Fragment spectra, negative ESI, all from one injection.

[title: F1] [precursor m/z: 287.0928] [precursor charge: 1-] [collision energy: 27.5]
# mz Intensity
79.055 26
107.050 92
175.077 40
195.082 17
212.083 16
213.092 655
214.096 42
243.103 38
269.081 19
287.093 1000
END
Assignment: Likely formula C16H16O5 ([M-H]-, ion C16H15O5-).

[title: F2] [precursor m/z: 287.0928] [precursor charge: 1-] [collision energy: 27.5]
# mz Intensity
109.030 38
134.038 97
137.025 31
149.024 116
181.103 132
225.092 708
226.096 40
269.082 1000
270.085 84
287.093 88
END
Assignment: Likely formula C16H16O5 ([M-H]-, ion C16H15O5-).

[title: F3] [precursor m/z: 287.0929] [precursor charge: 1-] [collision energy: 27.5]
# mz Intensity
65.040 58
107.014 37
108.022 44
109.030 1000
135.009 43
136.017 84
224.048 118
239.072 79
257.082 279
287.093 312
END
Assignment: Likely formula C16H16O5 ([M-H]-, ion C16H15O5-). Class: Stilbenes.

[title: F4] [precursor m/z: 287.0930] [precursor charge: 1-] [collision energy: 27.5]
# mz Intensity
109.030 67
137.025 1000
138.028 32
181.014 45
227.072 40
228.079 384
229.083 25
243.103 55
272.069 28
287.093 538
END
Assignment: Likely formula C16H16O5 ([M-H]-, ion C16H15O5-).
Possible structures for C16H16O5 [M-H]- (probability): 3,5-dimethoxy-4-phenylmethoxybenzoic acid, COc1cc(C(=O)O)cc(OC)c1OCc1ccccc1 (30%); not listed (70%)

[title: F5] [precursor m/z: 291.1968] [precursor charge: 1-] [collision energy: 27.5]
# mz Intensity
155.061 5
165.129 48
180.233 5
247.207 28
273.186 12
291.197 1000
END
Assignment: The ion is C18H27O3-. Class: Fatty Acyls.

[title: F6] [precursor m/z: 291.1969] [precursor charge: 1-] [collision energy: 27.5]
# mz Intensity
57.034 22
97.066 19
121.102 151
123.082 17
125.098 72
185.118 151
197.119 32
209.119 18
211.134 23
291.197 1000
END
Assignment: The ion is C18H27O3-. Class: Fatty Acyls.

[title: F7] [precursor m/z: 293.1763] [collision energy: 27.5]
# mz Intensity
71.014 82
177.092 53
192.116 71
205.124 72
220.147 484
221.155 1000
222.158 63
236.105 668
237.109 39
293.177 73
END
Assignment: Unassigned.

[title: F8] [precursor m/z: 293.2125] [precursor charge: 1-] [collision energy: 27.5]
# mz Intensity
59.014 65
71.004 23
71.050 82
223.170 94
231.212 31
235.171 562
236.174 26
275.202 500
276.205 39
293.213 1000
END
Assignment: The ion is C18H29O3-. Class: Fatty Acyls.

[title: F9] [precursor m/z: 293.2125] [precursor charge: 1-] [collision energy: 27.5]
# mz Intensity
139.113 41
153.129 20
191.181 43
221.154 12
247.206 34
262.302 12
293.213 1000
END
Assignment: The ion is C18H29O3-.

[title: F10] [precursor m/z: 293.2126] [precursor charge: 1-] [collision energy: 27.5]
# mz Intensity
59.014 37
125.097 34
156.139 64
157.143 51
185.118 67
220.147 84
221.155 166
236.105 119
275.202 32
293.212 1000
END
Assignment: The ion is C18H29O3-. Class: Fatty Acyls.

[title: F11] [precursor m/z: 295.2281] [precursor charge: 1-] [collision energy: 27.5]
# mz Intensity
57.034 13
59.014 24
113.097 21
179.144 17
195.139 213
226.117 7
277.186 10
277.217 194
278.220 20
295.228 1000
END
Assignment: The ion is C18H31O3-. Class: Fatty Acyls.

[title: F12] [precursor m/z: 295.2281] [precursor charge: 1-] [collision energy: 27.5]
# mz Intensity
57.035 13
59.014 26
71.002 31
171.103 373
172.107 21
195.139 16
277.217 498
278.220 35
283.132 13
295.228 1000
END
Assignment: The ion is C18H31O3-. Class: Fatty Acyls.

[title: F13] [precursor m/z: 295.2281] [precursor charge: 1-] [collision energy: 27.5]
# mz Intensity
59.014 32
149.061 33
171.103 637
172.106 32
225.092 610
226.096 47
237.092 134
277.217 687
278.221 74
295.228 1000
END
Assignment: The ion is C18H31O3-. Class: Fatty Acyls.

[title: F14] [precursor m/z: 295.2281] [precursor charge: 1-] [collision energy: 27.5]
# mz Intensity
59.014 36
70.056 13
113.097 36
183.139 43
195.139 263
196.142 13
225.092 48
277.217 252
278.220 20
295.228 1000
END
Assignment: The ion is C18H31O3-. Class: Fatty Acyls.

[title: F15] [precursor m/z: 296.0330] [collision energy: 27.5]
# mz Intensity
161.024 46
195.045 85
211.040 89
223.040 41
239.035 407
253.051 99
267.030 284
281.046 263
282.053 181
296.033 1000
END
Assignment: Unassigned.

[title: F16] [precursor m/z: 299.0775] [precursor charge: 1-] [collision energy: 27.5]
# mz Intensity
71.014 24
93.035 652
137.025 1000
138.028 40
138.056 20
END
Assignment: Likely formula C13H16O8 ([M-H]-, ion C13H15O8-). Class: Organooxygen compounds.
Possible structures for C13H16O8 [M-H]- (probability): Benzoic acid + 1O, O-Hex, O=C(O)c1ccc(OC2OC(CO)C(O)C(O)C2O)cc1 (15%); not listed (85%)

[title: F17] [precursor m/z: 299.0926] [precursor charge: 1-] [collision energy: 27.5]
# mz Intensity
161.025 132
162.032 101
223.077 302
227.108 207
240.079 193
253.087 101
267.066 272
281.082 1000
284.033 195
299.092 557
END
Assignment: The ion is C17H15O5-.

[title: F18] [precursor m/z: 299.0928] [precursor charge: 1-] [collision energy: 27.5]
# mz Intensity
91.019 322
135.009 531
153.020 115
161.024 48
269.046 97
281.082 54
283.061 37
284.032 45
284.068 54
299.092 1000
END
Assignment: The ion is C17H15O5-.

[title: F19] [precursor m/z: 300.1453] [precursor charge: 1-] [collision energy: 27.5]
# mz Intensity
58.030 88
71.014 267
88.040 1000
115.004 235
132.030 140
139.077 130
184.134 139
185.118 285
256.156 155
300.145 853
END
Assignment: Likely formula C14H23NO6 ([M-H]-, ion C14H22NO6-). Class: Carboxylic acids and derivatives.

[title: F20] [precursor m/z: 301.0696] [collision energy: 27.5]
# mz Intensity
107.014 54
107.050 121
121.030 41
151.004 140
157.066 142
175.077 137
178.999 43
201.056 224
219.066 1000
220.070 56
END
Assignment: Unassigned.

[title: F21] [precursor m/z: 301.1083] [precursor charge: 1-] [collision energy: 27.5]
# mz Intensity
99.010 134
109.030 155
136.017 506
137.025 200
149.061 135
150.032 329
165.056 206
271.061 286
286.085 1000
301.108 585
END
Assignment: The ion is C17H17O5-.

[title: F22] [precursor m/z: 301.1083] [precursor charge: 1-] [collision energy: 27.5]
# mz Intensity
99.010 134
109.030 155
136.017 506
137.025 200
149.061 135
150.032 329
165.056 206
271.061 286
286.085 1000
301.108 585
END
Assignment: The ion is C17H17O5-.

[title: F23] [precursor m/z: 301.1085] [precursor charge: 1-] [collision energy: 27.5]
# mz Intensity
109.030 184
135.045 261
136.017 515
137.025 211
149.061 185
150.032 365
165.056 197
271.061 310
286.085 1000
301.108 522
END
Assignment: The ion is C17H17O5-.

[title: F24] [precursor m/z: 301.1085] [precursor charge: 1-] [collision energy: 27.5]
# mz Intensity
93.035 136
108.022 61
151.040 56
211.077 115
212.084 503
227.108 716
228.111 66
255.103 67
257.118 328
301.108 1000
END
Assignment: The ion is C17H17O5-. Class: Stilbenes.

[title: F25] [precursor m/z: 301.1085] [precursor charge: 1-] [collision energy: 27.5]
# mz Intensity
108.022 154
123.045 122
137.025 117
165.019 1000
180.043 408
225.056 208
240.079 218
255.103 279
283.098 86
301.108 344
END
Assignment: The ion is C17H17O5-.

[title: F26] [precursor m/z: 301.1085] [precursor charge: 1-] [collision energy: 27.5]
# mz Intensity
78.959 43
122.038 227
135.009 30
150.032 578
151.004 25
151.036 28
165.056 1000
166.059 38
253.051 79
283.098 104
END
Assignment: The ion is C17H17O5-. Class: Linear 1,3-diarylpropanoids.

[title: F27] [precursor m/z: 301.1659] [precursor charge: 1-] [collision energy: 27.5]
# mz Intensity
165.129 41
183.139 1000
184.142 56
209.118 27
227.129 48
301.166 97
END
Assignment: Likely formula C15H26O6 ([M-H]-, ion C15H25O6-).

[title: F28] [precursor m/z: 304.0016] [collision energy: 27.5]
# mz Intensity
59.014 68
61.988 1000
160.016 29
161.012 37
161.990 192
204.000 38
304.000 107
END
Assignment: Not annotated.

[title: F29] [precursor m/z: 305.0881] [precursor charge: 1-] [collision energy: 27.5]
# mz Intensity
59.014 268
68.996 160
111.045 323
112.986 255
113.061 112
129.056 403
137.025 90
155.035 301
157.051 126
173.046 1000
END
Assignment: Likely formula C12H18O9 ([M-H]-, ion C12H17O9-).

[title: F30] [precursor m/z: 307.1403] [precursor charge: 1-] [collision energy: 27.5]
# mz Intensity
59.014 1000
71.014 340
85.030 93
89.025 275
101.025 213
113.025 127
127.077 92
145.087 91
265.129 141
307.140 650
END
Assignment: The ion is C13H23O8-.

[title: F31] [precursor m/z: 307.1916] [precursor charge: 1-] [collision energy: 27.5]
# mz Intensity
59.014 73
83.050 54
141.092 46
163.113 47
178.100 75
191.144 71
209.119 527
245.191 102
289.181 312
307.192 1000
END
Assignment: The ion is C18H27O4-.

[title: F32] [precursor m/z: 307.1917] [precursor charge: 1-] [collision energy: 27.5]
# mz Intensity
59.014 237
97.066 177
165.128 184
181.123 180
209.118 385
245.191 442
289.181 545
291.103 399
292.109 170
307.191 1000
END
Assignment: The ion is C18H27O4-.

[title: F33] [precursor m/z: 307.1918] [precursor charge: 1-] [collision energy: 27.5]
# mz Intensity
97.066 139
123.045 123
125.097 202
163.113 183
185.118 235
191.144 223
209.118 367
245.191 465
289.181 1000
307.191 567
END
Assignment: The ion is C18H27O4-.

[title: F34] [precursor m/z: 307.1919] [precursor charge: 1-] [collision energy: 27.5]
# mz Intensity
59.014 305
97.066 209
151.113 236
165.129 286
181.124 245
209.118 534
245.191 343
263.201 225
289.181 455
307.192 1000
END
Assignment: The ion is C18H27O4-.

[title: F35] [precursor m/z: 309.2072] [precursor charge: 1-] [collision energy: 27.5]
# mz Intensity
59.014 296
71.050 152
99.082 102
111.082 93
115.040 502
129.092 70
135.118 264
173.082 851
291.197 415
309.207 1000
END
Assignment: The ion is C18H29O4-. Class: Fatty Acyls.

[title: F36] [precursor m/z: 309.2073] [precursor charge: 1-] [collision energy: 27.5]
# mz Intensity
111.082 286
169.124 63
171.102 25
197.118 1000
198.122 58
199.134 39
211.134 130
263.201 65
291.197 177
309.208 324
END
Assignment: The ion is C18H29O4-.

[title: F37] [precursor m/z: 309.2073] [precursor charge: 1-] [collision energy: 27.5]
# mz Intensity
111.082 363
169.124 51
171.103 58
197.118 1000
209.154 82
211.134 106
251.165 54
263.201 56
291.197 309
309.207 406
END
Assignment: The ion is C18H29O4-.

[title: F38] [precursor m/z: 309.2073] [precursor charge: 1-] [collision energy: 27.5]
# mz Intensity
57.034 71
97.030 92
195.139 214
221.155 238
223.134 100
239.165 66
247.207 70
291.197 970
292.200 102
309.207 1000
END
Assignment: The ion is C18H29O4-. Class: Fatty Acyls.

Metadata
Species named by the depositors: Amorpha fruticosa
Instrument: Q Exactive
Dataset: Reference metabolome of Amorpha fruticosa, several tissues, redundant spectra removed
